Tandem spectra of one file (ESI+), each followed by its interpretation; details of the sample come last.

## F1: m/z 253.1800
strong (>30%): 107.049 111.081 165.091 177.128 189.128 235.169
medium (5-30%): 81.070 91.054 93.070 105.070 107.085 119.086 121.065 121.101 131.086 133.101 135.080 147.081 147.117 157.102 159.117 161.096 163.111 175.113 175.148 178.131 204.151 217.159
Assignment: Ion C15H25O3+, likely [M+H]+ of C15H24O3; structure open. Elutes at 235 s.
Peaks: m/z 235.169 C15H23O2+ loss of H2O; m/z 217.159 C15H21O+ loss of 2 H2O; m/z 204.151 C14H20O+•; m/z 189.128 C13H17O+ loss of C2H8O2; m/z 177.128 C12H17O+ loss of C3H8O2; m/z 175.148 C13H19+ loss of C2H6O3; m/z 175.113 C12H15O+ loss of C3H10O2; m/z 165.091 C10H13O2+ loss of C5H12O; m/z 163.111 C11H15O+ loss of C4H10O2; m/z 159.117 C12H15+ loss of C3H10O3; m/z 157.102 C12H13+ loss of C3H12O3; m/z 147.117 C11H15+; m/z 135.080 C9H11O+; m/z 133.101 C10H13+; m/z 131.086 C10H11+; m/z 121.101 C9H13+; m/z 121.065 C8H9O+; m/z 119.086 C9H11+; m/z 111.081 C7H11O+; m/z 107.085 C8H11+; m/z 107.049 C7H7O+; m/z 105.070 C8H9+; m/z 93.070 C7H9+; m/z 91.054 C7H7+; m/z 81.070 C6H9+

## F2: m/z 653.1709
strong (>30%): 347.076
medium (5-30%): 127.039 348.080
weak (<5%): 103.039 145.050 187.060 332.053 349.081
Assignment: The ion is C29H33O17+. Elutes at 250 s.
Peaks: m/z 347.076 C17H15O8+; m/z 145.050 C6H9O4+; m/z 127.039 C6H7O3+

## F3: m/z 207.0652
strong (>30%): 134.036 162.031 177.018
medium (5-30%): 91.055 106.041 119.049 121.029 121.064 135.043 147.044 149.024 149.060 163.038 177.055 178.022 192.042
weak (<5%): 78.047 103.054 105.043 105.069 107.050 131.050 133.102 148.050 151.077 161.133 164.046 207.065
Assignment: The ion is C11H11O4+. Elutes at 237 s.
Peaks: m/z 207.065 C11H11O4+ (precursor); m/z 192.042 C10H8O4+•; m/z 177.055 C10H9O3+ loss of CH2O; m/z 177.018 C9H5O4+ loss of C2H6; m/z 162.031 C9H6O3+•; m/z 149.060 C9H9O2+ loss of C2H2O2; m/z 149.024 C8H5O3+ loss of C3H6O; m/z 147.044 C9H7O2+ loss of C2H4O2; m/z 134.036 C8H6O2+•; m/z 121.064 C8H9O+ loss of C3H2O3; m/z 121.029 C7H5O2+ loss of C4H6O2; m/z 119.049 C8H7O+ loss of C3H4O3; m/z 91.055 C7H7+

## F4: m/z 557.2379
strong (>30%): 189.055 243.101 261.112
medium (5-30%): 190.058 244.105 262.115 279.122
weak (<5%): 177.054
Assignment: The ion is C30H37O10+. Class: Coumarins and derivatives. Elutes at 259 s.
Peaks: m/z 279.122 C15H19O5+; m/z 261.112 C15H17O4+; m/z 243.101 C15H15O3+; m/z 189.055 C11H9O3+

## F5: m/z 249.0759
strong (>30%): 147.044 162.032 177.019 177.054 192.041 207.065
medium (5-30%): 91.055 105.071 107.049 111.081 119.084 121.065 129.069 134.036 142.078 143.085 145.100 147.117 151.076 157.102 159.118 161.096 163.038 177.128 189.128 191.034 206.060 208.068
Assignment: The ion is C13H13O5+. Elutes at 237 s.
Peaks: m/z 207.065 C11H11O4+ loss of C2H2O; m/z 192.041 C10H8O4+•; m/z 191.034 C10H7O4+ loss of C3H6O; m/z 177.054 C10H9O3+ loss of C3H4O2; m/z 177.019 C9H5O4+ loss of C4H8O; m/z 162.032 C9H6O3+•; m/z 161.096 C11H13O+ loss of C2O4; m/z 151.076 C9H11O2+ loss of C4H2O3; m/z 147.044 C9H7O2+; m/z 142.078 C11H10+•; m/z 134.036 C8H6O2+•; m/z 129.069 C10H9+; m/z 121.065 C8H9O+; m/z 107.049 C7H7O+; m/z 105.071 C8H9+; m/z 91.055 C7H7+

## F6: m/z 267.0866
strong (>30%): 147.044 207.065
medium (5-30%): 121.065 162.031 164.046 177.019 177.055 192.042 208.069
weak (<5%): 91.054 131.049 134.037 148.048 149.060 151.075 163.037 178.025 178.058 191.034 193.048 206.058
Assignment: Ion C13H15O6+, likely [M+H]+ of C13H14O6; structure open. Class: Benzofurans. Elutes at 238 s.
Peaks: m/z 207.065 C11H11O4+ loss of C2H4O2; m/z 192.042 C10H8O4+•; m/z 177.055 C10H9O3+ loss of C3H6O3; m/z 177.019 C9H5O4+ loss of C4H10O2; m/z 162.031 C9H6O3+•; m/z 147.044 C9H7O2+; m/z 121.065 C8H9O+

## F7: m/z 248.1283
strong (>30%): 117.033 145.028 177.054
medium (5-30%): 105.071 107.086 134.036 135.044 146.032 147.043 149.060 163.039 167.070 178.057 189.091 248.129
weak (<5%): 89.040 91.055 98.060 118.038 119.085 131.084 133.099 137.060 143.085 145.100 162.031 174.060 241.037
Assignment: Level 3: related to the [M+H]+ ion of Ferulamide, COc1cc(C=CC(N)=O)ccc1O, with +C4H6 (+54.0470 Da). That gives C14H17NO3 ([M+H]+). The link is tentative. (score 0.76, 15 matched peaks). Elutes at 253 s.
Peaks: m/z 248.129 C14H18NO3+ (precursor); m/z 189.091 C12H13O2+ loss of C2H5NO; m/z 177.054 C10H9O3+ loss of C4H9N; m/z 163.039 C9H7O3+ loss of C5H11N; m/z 149.060 C9H9O2+ loss of C5H9NO; m/z 145.028 C9H5O2+; m/z 143.085 C11H11+; m/z 135.044 C8H7O2+; m/z 119.085 C9H11+; m/z 117.033 C8H5O+; m/z 98.060 C5H8NO+; m/z 91.055 C7H7+

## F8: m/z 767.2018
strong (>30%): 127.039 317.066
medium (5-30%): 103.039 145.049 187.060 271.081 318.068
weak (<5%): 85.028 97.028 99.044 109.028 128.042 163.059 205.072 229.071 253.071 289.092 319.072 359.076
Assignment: The ion is C34H39O20+. Elutes at 265 s.
Peaks: m/z 317.066 C16H13O7+; m/z 289.092 C12H17O8+; m/z 271.081 C12H15O7+; m/z 187.060 C8H11O5+; m/z 145.049 C6H9O4+; m/z 127.039 C6H7O3+; m/z 109.028 C6H5O2+; m/z 103.039 C4H7O3+

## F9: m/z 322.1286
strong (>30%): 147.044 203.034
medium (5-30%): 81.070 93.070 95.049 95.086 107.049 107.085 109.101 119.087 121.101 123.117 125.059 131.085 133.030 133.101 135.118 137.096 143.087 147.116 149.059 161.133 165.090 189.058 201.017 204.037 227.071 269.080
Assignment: Ion C16H20NO6+, likely [M+NH4]+ of C16H16O6; structure open. Elutes at 264 s.
Peaks: m/z 269.080 C16H13O4+ loss of 2 H2O + NH3; m/z 227.071 C14H11O3+ loss of C2H9NO3; m/z 203.034 C11H7O4+; m/z 161.133 C12H17+; m/z 149.059 C9H9O2+; m/z 147.044 C9H7O2+; m/z 137.096 C9H13O+; m/z 133.101 C10H13+; m/z 131.085 C10H11+; m/z 123.117 C9H15+; m/z 121.101 C9H13+; m/z 109.101 C8H13+; m/z 107.085 C8H11+; m/z 107.049 C7H7O+; m/z 95.086 C7H11+; m/z 95.049 C6H7O+; m/z 93.070 C7H9+; m/z 81.070 C6H9+
Candidates for C16H16O6 [M+NH4]+, with the chance of each: Heraclenol, CC(C)(O)C(O)COc1c2occc2cc2ccc(=O)oc12: 0.28; not listed: 0.72

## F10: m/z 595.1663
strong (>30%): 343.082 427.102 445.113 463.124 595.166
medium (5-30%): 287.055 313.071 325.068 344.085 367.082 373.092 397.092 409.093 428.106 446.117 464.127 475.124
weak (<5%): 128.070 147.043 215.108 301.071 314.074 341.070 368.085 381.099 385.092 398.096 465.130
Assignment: The ion is C27H31O15+. Class: Flavonoids. Elutes at 233 s.
Peaks: m/z 595.166 C27H31O15+ (precursor); m/z 475.124 C23H23O11+; m/z 463.124 C22H23O11+; m/z 445.113 C22H21O10+; m/z 427.102 C22H19O9+; m/z 397.092 C21H17O8+; m/z 373.092 C19H17O8+; m/z 367.082 C20H15O7+; m/z 343.082 C18H15O7+; m/z 313.071 C17H13O6+; m/z 287.055 C15H11O6+

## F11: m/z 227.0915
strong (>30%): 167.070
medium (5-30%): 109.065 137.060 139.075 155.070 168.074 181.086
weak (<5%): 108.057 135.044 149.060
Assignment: Ion C11H15O5+, likely [M+H]+ of C11H14O5; structure open. Elutes at 252 s.
Peaks: m/z 181.086 C10H13O3+ loss of CH2O2; m/z 167.070 C9H11O3+ loss of C2H4O2; m/z 155.070 C8H11O3+ loss of C3H4O2; m/z 139.075 C8H11O2+ loss of C3H4O3; m/z 137.060 C8H9O2+ loss of C3H6O3; m/z 109.065 C7H9O+

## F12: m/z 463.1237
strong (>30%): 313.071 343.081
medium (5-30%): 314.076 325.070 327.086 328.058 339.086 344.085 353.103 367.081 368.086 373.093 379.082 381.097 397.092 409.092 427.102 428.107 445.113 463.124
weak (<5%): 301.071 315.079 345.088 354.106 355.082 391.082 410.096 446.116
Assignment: The ion is C22H23O11+. Class: Flavonoids. Elutes at 234 s.
Peaks: m/z 463.124 C22H23O11+ (precursor); m/z 445.113 C22H21O10+ loss of H2O; m/z 427.102 C22H19O9+ loss of 2 H2O; m/z 409.092 C22H17O8+ loss of 3 H2O; m/z 397.092 C21H17O8+ loss of CH6O3; m/z 391.082 C22H15O7+ loss of H8O4; m/z 381.097 C21H17O7+ loss of CH6O4; m/z 379.082 C21H15O7+ loss of CH8O4; m/z 373.093 C19H17O8+ loss of C3H6O3; m/z 367.081 C20H15O7+ loss of C2H8O4; m/z 353.103 C20H17O6+; m/z 343.081 C18H15O7+; m/z 339.086 C19H15O6+; m/z 327.086 C18H15O6+; m/z 325.070 C18H13O6+; m/z 313.071 C17H13O6+

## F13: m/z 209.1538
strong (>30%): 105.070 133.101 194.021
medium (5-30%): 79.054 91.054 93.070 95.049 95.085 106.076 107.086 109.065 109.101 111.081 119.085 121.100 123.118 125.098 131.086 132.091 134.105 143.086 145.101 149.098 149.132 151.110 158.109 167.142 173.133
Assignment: The ion is C13H21O2+. Elutes at 225 s.
Peaks: m/z 173.133 C13H17+ loss of 2 H2O; m/z 158.109 C12H14+•; m/z 149.132 C11H17+ loss of C2H4O2; m/z 145.101 C11H13+ loss of C2H8O2; m/z 143.086 C11H11+ loss of C2H10O2; m/z 133.101 C10H13+ loss of C3H8O2; m/z 131.086 C10H11+ loss of C3H10O2; m/z 121.100 C9H13+ loss of C4H8O2; m/z 119.085 C9H11+ loss of C4H10O2; m/z 111.081 C7H11O+ loss of C6H10O; m/z 109.101 C8H13+; m/z 109.065 C7H9O+; m/z 107.086 C8H11+; m/z 105.070 C8H9+; m/z 95.085 C7H11+; m/z 95.049 C6H7O+; m/z 93.070 C7H9+; m/z 91.054 C7H7+; m/z 79.054 C6H7+

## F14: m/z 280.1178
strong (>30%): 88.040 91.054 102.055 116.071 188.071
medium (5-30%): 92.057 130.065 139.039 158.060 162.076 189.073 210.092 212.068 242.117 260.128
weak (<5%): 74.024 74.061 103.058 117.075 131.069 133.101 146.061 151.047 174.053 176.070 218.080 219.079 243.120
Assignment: Ion C14H18NO5+, likely [M+H]+ of C14H17NO5; structure open. Class: Carboxylic acids and derivatives. Elutes at 250 s.
Peaks: m/z 212.068 C10H12O5+•; m/z 188.071 C11H10NO2+ loss of C3H8O3; m/z 162.076 C6H12NO4+; m/z 158.060 C10H8NO+; m/z 139.039 C7H7O3+; m/z 130.065 C9H8N+; m/z 116.071 C5H10NO2+; m/z 102.055 C4H8NO2+; m/z 91.054 C7H7+; m/z 88.040 C3H6NO2+; m/z 74.024 C2H4NO2+
Candidates for C14H17NO5 [M+H]+, with the chance of each: 4-ethoxy-4-oxo-2-[(2-phenylacetyl)amino]butanoic acid, CCOC(=O)CC(NC(=O)Cc1ccccc1)C(=O)O: 0.28; not listed: 0.72

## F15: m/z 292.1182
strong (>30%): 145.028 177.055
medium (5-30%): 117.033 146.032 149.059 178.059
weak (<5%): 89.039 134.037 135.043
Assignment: The ion is C15H18NO5+. Elutes at 238 s.
Peaks: m/z 177.055 C10H9O3+; m/z 149.059 C9H9O2+; m/z 145.028 C9H5O2+; m/z 117.033 C8H5O+

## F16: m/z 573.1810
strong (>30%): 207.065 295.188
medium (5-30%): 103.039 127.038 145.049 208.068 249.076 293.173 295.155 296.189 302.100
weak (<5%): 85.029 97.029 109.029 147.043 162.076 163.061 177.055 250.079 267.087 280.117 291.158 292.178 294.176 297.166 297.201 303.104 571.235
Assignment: The ion is C25H33O15+. Elutes at 249 s.
Peaks: m/z 302.100 C13H18O8+•; m/z 295.155 C16H23O5+; m/z 249.076 C13H13O5+; m/z 207.065 C11H11O4+; m/z 177.055 C10H9O3+; m/z 145.049 C6H9O4+; m/z 127.038 C6H7O3+; m/z 103.039 C4H7O3+

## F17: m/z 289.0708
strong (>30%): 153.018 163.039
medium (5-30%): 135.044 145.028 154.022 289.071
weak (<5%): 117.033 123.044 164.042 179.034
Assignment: Level 2: Eriodictyol | C15H12O6 | [M+H]+ | O=C1CC(c2ccc(O)c(O)c2)Oc2cc(O)cc(O)c21 Ambiguous: O=C1c2cc(O)cc(O)c2OCC1c1ccc(O)c(O)c1 fits too. (Phenylpropanoids and polyketides / Flavonoids). Elutes at 266 s.
Peaks: m/z 289.071 C15H13O6+ (precursor); m/z 179.034 C9H7O4+; m/z 163.039 C9H7O3+; m/z 153.018 C7H5O4+; m/z 145.028 C9H5O2+; m/z 135.044 C8H7O2+; m/z 123.044 C7H7O2+; m/z 117.033 C8H5O+

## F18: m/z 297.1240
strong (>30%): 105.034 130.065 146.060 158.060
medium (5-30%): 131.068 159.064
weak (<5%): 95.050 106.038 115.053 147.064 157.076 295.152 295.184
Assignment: Ion C17H17N2O3+, likely [M+H]+ of C17H16N2O3; structure open. Elutes at 242 s.
Peaks: m/z 158.060 C10H8NO+; m/z 146.060 C9H8NO+; m/z 130.065 C9H8N+; m/z 105.034 C7H5O+

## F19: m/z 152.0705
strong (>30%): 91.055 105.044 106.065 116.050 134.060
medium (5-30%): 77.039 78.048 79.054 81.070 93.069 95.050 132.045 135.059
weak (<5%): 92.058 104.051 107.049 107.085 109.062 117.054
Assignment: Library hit: N-Methylanthranilic Acid; C8H9NO2; [M+H]+; CNc1ccccc1C(=O)O. Belongs to Benzenoids > Benzene and substituted derivatives. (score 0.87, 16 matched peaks). Elutes at 225 s.
Peaks: m/z 134.060 C8H8NO+ loss of H2O; m/z 116.050 C8H6N+ loss of 2 H2O; m/z 106.065 C7H8N+ loss of CH2O2; m/z 95.050 C6H7O+ loss of C2H3NO; m/z 91.055 C7H7+ loss of CH3NO2; m/z 79.054 C6H7+ loss of C2H3NO2; m/z 77.039 C6H5+ phenyl

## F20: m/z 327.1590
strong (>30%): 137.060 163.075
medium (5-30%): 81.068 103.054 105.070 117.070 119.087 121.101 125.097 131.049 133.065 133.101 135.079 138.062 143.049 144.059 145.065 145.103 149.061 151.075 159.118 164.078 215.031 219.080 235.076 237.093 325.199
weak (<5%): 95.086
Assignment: The ion is C20H23O4+. Elutes at 254 s.
Peaks: m/z 163.075 C10H11O2+; m/z 151.075 C9H11O2+; m/z 145.065 C10H9O+; m/z 143.049 C10H7O+; m/z 137.060 C8H9O2+; m/z 133.101 C10H13+; m/z 133.065 C9H9O+; m/z 131.049 C9H7O+; m/z 125.097 C8H13O+; m/z 121.101 C9H13+; m/z 117.070 C9H9+; m/z 105.070 C8H9+; m/z 103.054 C8H7+; m/z 95.086 C7H11+
Candidates for C20H26O6 [M+H-2H2O]+, with the chance of each: Secoisolariciresinol, COc1cc(CC(CO)C(CO)Cc2ccc(O)c(OC)c2)ccc1O: 0.30; not listed: 0.70

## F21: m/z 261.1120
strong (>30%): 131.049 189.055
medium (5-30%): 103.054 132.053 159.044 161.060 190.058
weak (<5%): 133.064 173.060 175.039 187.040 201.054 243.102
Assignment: The ion is C15H17O4+. Class: Coumarins and derivatives. Elutes at 258 s.
Peaks: m/z 189.055 C11H9O3+ loss of C4H8O; m/z 161.060 C10H9O2+; m/z 159.044 C10H7O2+; m/z 131.049 C9H7O+; m/z 103.054 C8H7+

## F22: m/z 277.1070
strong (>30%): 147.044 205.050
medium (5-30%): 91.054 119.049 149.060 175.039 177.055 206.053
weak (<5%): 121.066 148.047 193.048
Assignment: Ion C15H17O5+, likely [M+H]+ of C15H16O5; structure open. Class: Coumarins and derivatives. Elutes at 246 s.
Peaks: m/z 205.050 C11H9O4+ loss of C4H8O; m/z 177.055 C10H9O3+; m/z 175.039 C10H7O3+; m/z 149.060 C9H9O2+; m/z 147.044 C9H7O2+; m/z 119.049 C8H7O+; m/z 91.054 C7H7+

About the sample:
Source given for the study: food metagenome
MS platform: maXis
Run details: extract: ethanol; method: dilution 1x
Title: GFOP - Food - Plate16 fruit/veg
Keywords: Global FoodOmics, GFOP, food, fruit, vegetable, metabolome
